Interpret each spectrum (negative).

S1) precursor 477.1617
**<10%** 71.0138 [C3H3O2-] / 89.0245 [C3H5O3-] / 91.0189 / 101.0246 [C4H5O3-] / 108.0218 / 151.0039 / 152.0116 / 165.0768 [C6H13O5-] / 166.0272 / 181.0508 [C9H9O4-] / 194.0218 / 239.0563 [C11H11O6-] / 269.0669 [C12H13O7-]
**10-40%** 59.0139 [C2H3O2-] / 123.0453 [C7H7O2-] / 209.0457 [C10H9O5-]
**>40%** 167.0350 [C8H7O4-] / 477.1619 [precursor]
-> The ion is C20H29O13-. (p = 1.00). Energy setting: 27.5.

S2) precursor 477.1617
**<10%** 71.0138 [C3H3O2-] / 85.0296 [C4H5O2-] / 89.0245 [C3H5O3-] / 101.0245 [C4H5O3-] / 111.0089 [C5H3O3-] / 123.0089 / 123.0453 [C7H7O2-] / 137.0246 [C7H5O3-] / 138.0323 / 139.0038 / 181.0144 [C8H5O5-] / 182.0223 / 209.0457 [C10H9O5-] / 299.0770 [C13H15O8-] / 301.0352
**10-40%** 59.0139 [C2H3O2-] / 121.0297 [C7H5O2-] / 153.0558 [C8H9O3-] / 167.0351 [C8H7O4-] / 239.0564 [C11H11O6-]
**>40%** 197.0456 [C9H9O5-] / 477.1616 [precursor]
-> The ion is C20H29O13-. (p = 1.00). Energy setting: 27.5.

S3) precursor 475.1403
**<10%** 92.9982 / 96.9932 [C4HO3-] / 110.0011 / 165.9914 / 241.0511 [C14H9O4-] / 243.0661 [C14H11O4-] / 270.0505 / 397.1086 [C25H17O5- (loss of C2H6O3)]
**10-40%** 59.0139 [C2H3O2-] / 65.0033 [C4HO-] / 136.9883 / 164.9830 / 415.1190 [C25H19O6- (loss of C2H4O2)]
**>40%** 269.0456 [C15H9O5-]
-> The ion is C27H23O8-. (p = 0.99). Energy setting: 27.5.

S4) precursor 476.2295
**10-40%** 143.0479 / 433.2242 [C24H33O7- (loss of HNCO)]
**>40%** 59.0137 [C2H3O2-] / 61.9883
-> The ion is C25H34NO8-. (p = 0.93). Energy setting: 27.5.

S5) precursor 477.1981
**<10%** 83.0138 [C4H3O2-] / 85.0296 [C4H5O2-] / 91.8932 / 95.0135 [C5H3O2-] / 96.9601 / 98.0248 / 113.0245 [C5H5O3-] / 119.0350 [C4H7O4-] / 155.0353 [C7H7O4-] / 196.0252 / 397.1882 [C20H29O8- (loss of CH4O4)]
**10-40%** 71.0138 [C3H3O2-] / 73.0296 [C3H5O2-] / 89.0243 [C3H5O3-] / 101.0245 [C4H5O3-] / 197.1186 [C11H17O3-] / 211.1341 [C12H19O3-] / 301.0355 / 391.1975 [C18H31O9- (loss of C3H2O3)] / 434.2104
**>40%** 59.0139 [C2H3O2-] / 433.2078 [C20H33O10- (loss of CO2)]
-> The ion is C21H33O12-. (p = 0.99). Energy setting: 27.5.

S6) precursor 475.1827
**<10%** 71.0141 [C3H3O2-] / 85.0295 [C4H5O2-] / 167.0349 [C8H7O4-]
**10-40%** 146.0375 [C9H6O2-•] / 161.0609 [C10H9O2-] / 164.0482 [C9H8O3-•]
**>40%** 59.0138 [C2H3O2-] / 179.0715 [C10H11O3-]
-> The ion is C21H31O12-. (p = 0.98). Energy setting: 27.5.
Ranked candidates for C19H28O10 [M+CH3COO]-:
- COc1cc(C=CCO)ccc1OC(CO)COC1OC(CO)C(O)C(O)C1O: 0.24
- COc1cc(C=CCOC(CO)COC2OC(CO)C(O)C(O)C2O)ccc1O: 0.04
- something else: 0.72

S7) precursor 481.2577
**<10%** 96.9698 [H2O4P-]
**10-40%** 171.0064 [C3H8O6P-] / 481.2582 [precursor]
**>40%** 78.9591 [O3P-] / 152.9960 [C3H6O5P-] / 245.0432 [C6H14O8P-] / 253.2175 [C16H29O2-]
-> Fragments are those of a lysophosphatidylglycerol. Mass fits LPG 16:1, C22H43O9P, as [M-H]-. Energy setting: 27.5.

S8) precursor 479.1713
**<10%** 68.9982 [C3HO2-] / 87.0452 [C4H7O2-] / 117.0349 [C8H5O-] / 121.0664 [C8H9O-] / 135.0449 [C8H7O2-] / 145.0297 [C9H5O2-] / 147.0819 [C10H11O-] / 173.0607 [C11H9O2-] / 177.0196 [C9H5O4-] / 185.0972 [C13H13O-] / 189.0557 [C11H9O3-] / 339.0872 [C19H15O6-] / 381.0981 [C21H17O7- (loss of C6H10O)] / 382.1070 [C21H18O7-•]
**10-40%** 59.0138 [C2H3O2-] / 174.0686 [C11H10O2-•] / 187.0402 [C11H7O3-] / 203.1079 [C13H15O2-] / 435.1442 [C25H23O7- (loss of C2H4O)]
**>40%** 119.0504 [C8H7O-] / 143.0504 [C10H7O-] / 479.1716 [precursor]
-> Ion C27H27O8-, likely [M-H]- of C27H28O8; structure open. (p = 0.79). Energy setting: 27.5.

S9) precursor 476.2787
**<10%** 140.0121 [C2H7NO4P-] / 280.2366
**10-40%** 78.9592 [O3P-] / 196.0384 [C5H11NO5P-] / 476.2783 [precursor]
**>40%** 279.2332 [C18H31O2-]
-> Level 3: LPE 18:2 | C23H44NO7P | [M-H]-. Energy setting: 27.5.

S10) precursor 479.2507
**<10%** 61.9885 / 87.0454 [C4H7O2-] / 382.1028
**10-40%** 119.0504 [C8H7O-]
**>40%** 59.0139 [C2H3O2-]
-> The ion is C22H39O11-. (p = 0.98). Energy setting: 27.5.

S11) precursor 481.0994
**<10%** 59.0138 [C2H3O2-] / 181.0150 [C8H5O5-]
**10-40%** 71.0138 [C3H3O2-] / 95.0140 [C5H3O2-] / 121.0297 [C7H5O2-] / 137.0244 [C7H5O3-] / 139.0405 [C7H7O3-] / 153.0558 [C8H9O3-] / 167.0350 [C8H7O4-] / 182.0223 [C8H6O5-•] / 183.0303 [C8H7O5-] / 197.0457 [C9H9O5-] / 311.0778 [C14H15O8-] / 327.0720 [C14H15O9-]
**>40%** 123.0090 / 124.0169 [C6H4O3-•] / 125.0247 [C6H5O3-] / 138.0324 [C7H6O3-•] / 149.9960 / 168.0067 [C7H4O5-•] / 341.0878 [C15H17O9-] / 481.0980 [precursor]
-> Ion C21H21O13-, likely [M-H]- of C21H22O13; structure open. (p = 0.96). Energy setting: 27.5.

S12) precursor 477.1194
**<10%** 95.0142 [C5H3O2-] / 113.0244 [C5H5O3-] / 173.0607 [C11H9O2-] / 221.0611 [C15H9O2-] / 241.0865 [C15H13O3-]
**10-40%** 59.0138 [C2H3O2-] / 83.0139 [C4H3O2-] / 157.0144 [C6H5O5-] / 163.0040 / 165.0561 [C9H9O3-] / 171.0455 [C11H7O2-] / 223.0771 [C15H11O2-] / 239.0715 [C15H11O3-] / 241.0512 [C14H9O4-] / 243.0665 [C14H11O4-] / 265.0507 [C16H9O4-] / 269.0458 [C15H9O5-] / 329.0679 [C17H13O7-]
**>40%** 69.0346 [C4H5O-] / 267.0664 [C16H11O4-] / 293.0459 [C17H9O5-] / 311.0563 [C17H11O6-]
-> Ion C26H21O9-, likely [M-H]- of C26H22O9; structure open. (p = 0.97). Energy setting: 27.5.

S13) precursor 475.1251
**<10%** 71.0139 [C3H3O2-] / 85.0294 [C4H5O2-] / 109.0296 [C6H5O2-] / 113.0245 [C5H5O3-] / 167.0352 [C8H7O4-] / 177.0560 [C10H9O3-]
**10-40%** 153.0195 [C7H5O4-] / 284.0330 [C15H8O6-•] / 297.0624 [C13H13O8-] / 299.0560 [C16H11O6-] / 311.0776 [C14H15O8-] / 475.1252 [precursor]
**>40%** 59.0139 [C2H3O2-] / 119.0504 [C8H7O-] / 163.0402 [C9H7O3-]
-> The ion is C23H23O11-. (p = 0.96). Energy setting: 27.5.

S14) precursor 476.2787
**<10%** 78.9591 [O3P-] / 280.2368 / 476.2788 [precursor]
**>40%** 279.2332 [C18H31O2-]
-> [M-H]- of LPE 18:2, C23H44NO7P (rule-based lipid annotation). Energy setting: 27.5.

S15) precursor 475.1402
**<10%** 96.9932 [C4HO3-] / 110.0010 / 165.9909 / 243.0666 [C14H11O4-] / 270.0504
**10-40%** 59.0139 [C2H3O2-] / 65.0033 [C4HO-] / 136.9882 / 164.9830 / 241.0511 [C14H9O4-] / 415.1190 [C25H19O6- (loss of C2H4O2)]
**>40%** 269.0457 [C15H9O5-]
-> The ion is C27H23O8-. (p = 0.99). Energy setting: 27.5.

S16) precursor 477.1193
**<10%** 83.0139 [C4H3O2-] / 95.0140 [C5H3O2-] / 113.0247 [C5H5O3-] / 135.0092 / 173.0609 [C11H9O2-] / 241.0877 [C15H13O3-]
**10-40%** 59.0138 [C2H3O2-] / 157.0145 [C6H5O5-] / 163.0038 / 165.0559 [C9H9O3-] / 171.0451 [C11H7O2-] / 223.0765 [C15H11O2-] / 239.0713 [C15H11O3-] / 241.0509 [C14H9O4-] / 243.0664 [C14H11O4-] / 265.0511 [C16H9O4-] / 269.0457 [C15H9O5-] / 329.0670 [C17H13O7-]
**>40%** 69.0346 [C4H5O-] / 267.0663 [C16H11O4-] / 293.0460 [C17H9O5-] / 311.0565 [C17H11O6-]
-> Ion C26H21O9-, likely [M-H]- of C26H22O9; structure open. (p = 0.97). Energy setting: 27.5.

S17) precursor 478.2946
**<10%** 282.2521
**10-40%** 78.9592 [O3P-] / 196.0380 [C5H11NO5P-] / 478.2936 [precursor]
**>40%** 281.2489 [C18H33O2-]
-> Lipid: LPE 18:1 (C23H46NO7P, [M-H]-). Energy setting: 27.5.

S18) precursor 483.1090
**<10%** 65.0033 [C4HO-] / 161.9963 / 171.0450 [C11H7O2-] / 197.0610 [C13H9O2-] / 225.0556 [C14H9O3-] / 255.0656 / 267.0665 [C16H11O4-] / 305.0823 [C19H13O4-] / 308.0646 / 333.0757
**10-40%** 159.0089 / 189.9911 / 265.0505 [C16H9O4-] / 291.0669 [C18H11O4-] / 294.0532 [C17H10O5-•] / 335.0560 [C19H11O6-] / 395.1291 [C26H19O4- (loss of C2O4)]
**>40%** 202.9989 / 307.0614 [C18H11O5-] / 411.1242 [C26H19O5- (loss of C2O3)] / 439.1188 [C27H19O6- (loss of CO2)] / 483.1090 [precursor]
-> Ion C28H19O8-, likely [M-H]- of C28H20O8; structure open. (p = 1.00). Energy setting: 27.5.

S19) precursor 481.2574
**<10%** 116.9284 / 227.0323 [C6H12O7P-] / 325.1870 / 339.1988
**10-40%** 171.0061 [C3H8O6P-] / 481.2584 [precursor]
**>40%** 78.9591 [O3P-] / 152.9958 [C3H6O5P-] / 245.0432 [C6H14O8P-] / 253.2178 [C16H29O2-]
-> Lipid: LPG 16:1 (C22H43O9P, [M-H]-). Energy setting: 27.5.

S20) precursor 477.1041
**<10%** 59.0139 [C2H3O2-] / 111.0087 [C5H3O3-] / 113.0245 [C5H5O3-] / 136.9881 / 203.0354 [C11H7O4-] / 230.0216 / 255.0300 / 257.0456 [C14H9O5-] / 283.0251 / 288.0596
**10-40%** 119.0504 [C8H7O-] / 139.0039 / 153.0195 [C7H5O4-] / 166.9988 / 181.0145 [C8H5O5-] / 229.0144 / 231.0300 [C12H7O5-] / 272.0329 [C14H8O6-•] / 273.0406 [C14H9O6-] / 301.0357 [C15H9O7-] / 477.1069 [precursor]
**>40%** 287.0563 [C15H11O6-]
-> Ion C22H21O12-, likely [M-H]- of C22H22O12; structure open. Likely class: Flavonoids. (p = 0.99). Energy setting: 27.5.
Ranked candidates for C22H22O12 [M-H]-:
- COC(=O)C1OC(Oc2cc3c(c(O)c2O)C(=O)CC(c2ccc(O)cc2)O3)C(O)C(O)C1O: 0.42
- COC(=O)C1OC(Oc2cc(O)c3c(c2O)OC(c2ccc(O)cc2)CC3=O)C(O)C(O)C1O: 0.25
- Eriodictyol 7-O-methylglucuronide, COC(=O)C1OC(Oc2cc(O)c3c(c2)OC(c2ccc(O)c(O)c2)CC3=O)C(O)C(O)C1O: 0.04
- something else: 0.29

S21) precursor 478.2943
**<10%** 78.9591 [O3P-] / 282.2522 / 478.2944 [precursor]
**>40%** 281.2488 [C18H33O2-]
-> lysophosphatidylethanolamine; LPE 18:1; C23H46NO7P; [M-H]-. Energy setting: 27.5.

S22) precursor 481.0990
**<10%** 69.0346 / 69.0614 / 97.0296 [C5H5O2-] / 107.0140 / 108.0219 / 123.0090 / 123.0455 [C7H7O2-] / 151.0039 / 152.0115 / 169.0141 [C7H5O5-] / 311.0776 / 313.0561 [C13H13O9-] / 331.0673 / 463.0881
**10-40%** 124.0167 [C6H4O3-•] / 149.9960 / 167.0351 [C8H7O4-]
**>40%** 125.0246 [C6H5O3-] / 168.0065 [C7H4O5-•] / 481.0991 [precursor]
-> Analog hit: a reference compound | COc1cc(C(=O)O)ccc1OC1OC(COC(=O)c2ccc(O)c(O)c2)C(O)C(O)C1O | [M-H]- | delta +15.9949 | +O. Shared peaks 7, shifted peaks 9. Ion C21H21O13-, neutral C21H22O13. The scaffold is a hypothesis. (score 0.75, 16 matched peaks). Energy setting: 27.5.

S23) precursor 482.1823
**<10%** 69.0401
**10-40%** 61.9884 / 150.0563 [C8H8NO2-] / 315.1604 [C19H23O4-] / 482.1817 [precursor]
**>40%** 122.0250 [C6H4NO2-] / 136.0406 [C7H6NO2-]
-> Formula only (level 4): ion C26H28NO8-; adduct uncertain. Energy setting: 27.5.

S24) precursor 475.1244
**<10%** 113.0246 [C5H5O3-] / 164.9829 / 183.0452 [C12H7O2-] / 243.0660 [C14H11O4-] / 269.0453 [C15H9O5-] / 285.0395 / 314.0744
**10-40%** 59.0129 / 136.9882 / 255.0302 / 271.0613 [C15H11O5-] / 284.0319 / 297.0408 [C16H9O6-] / 299.0557 [C16H11O6-] / 475.1277 [precursor]
**>40%** 283.0250 / 298.0484 [C16H10O6-•] / 313.0720 [C17H13O6-]
-> Ion C23H23O11-, likely [M-H]- of C23H24O11; structure open. (p = 0.96). Energy setting: 27.5.

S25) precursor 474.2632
**<10%** 140.0119 [C2H7NO4P-] / 278.2214
**10-40%** 78.9591 [O3P-] / 196.0384 [C5H11NO5P-] / 474.2631 [precursor]
**>40%** 277.2175 [C18H29O2-]
-> lysophosphatidylethanolamine; LPE 18:3; C23H42NO7P; [M-H]-. Energy setting: 27.5.

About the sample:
Organism listed for the study: Scutellaria barbata
Instrument: Q Exactive
Dataset: Reference metabolome of Scutellaria barbata, several tissues, redundant spectra removed
